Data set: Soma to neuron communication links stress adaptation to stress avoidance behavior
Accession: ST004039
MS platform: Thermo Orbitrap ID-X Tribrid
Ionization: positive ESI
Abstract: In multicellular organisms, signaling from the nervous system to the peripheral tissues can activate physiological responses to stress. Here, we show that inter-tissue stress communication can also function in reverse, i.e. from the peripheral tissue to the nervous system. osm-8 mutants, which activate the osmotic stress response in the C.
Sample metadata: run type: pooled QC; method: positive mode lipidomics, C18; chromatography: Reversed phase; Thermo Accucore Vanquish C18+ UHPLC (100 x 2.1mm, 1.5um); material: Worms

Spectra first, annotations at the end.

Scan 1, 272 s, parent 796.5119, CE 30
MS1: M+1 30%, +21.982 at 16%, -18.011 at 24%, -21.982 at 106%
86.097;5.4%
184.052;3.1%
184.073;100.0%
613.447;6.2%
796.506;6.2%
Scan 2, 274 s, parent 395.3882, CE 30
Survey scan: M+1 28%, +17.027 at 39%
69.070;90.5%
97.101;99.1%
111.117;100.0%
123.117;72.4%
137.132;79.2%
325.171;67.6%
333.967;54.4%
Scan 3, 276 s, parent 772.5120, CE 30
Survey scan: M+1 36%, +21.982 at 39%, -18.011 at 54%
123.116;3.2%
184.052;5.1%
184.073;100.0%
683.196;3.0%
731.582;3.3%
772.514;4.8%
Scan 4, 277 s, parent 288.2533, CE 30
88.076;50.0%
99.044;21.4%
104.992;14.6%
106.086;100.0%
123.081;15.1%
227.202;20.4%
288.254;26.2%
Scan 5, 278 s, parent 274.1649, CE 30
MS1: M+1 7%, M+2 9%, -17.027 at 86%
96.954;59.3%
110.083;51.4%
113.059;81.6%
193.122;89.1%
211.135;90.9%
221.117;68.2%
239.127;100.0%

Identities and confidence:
1 (796.5119): Ion formula C43H75NO10P+; adduct and structure open.
Structure candidates for C43H75NO10P [M]+, most likely first: CCCc1cc(C)c(CCCCCCCCC(=O)OCC(COP(=O)(O)OCC[N+](C)(C)C)OC(=O)CCCCCCCCc2oc(CCC)c(C)c2C)o1 (in silico) (0.06); CCCc1cc(C)c(CCCCCCCCC(=O)OC(COC(=O)CCCCCCCCc2oc(CCC)c(C)c2C)COP(=O)(O)OCC[N+](C)(C)C)o1 (in silico) (0.05); something else (0.89)
2 (395.3882): Fragments: 111.117 C8H15+, 97.101 C7H13+. Ion formula probably C26H51O2+. (p = 0.75)
3 (772.5120): C41H75NO10P+; most likely C41H74NO10P as [M+H]+. No structure assigned. Class: Glycerophospholipids. (p = 0.91)
4 (288.2533): [M+H]+ of C16H33NO3: Lauryl diethanolamide, CCCCCCCCCCCC(=O)N(CCO)CCO, or an isomer much like it. Class: Fatty Acyls. (p = 0.97).
Structure candidates for C16H33NO3 [M+H]+, most likely first: Lauryl diethanolamide, CCCCCCCCCCCC(=O)N(CCO)CCO (0.16); something else (0.84)
5 (274.1649): C13H24NO5+; most likely C13H20O5 as [M+NH4]+. No structure assigned.
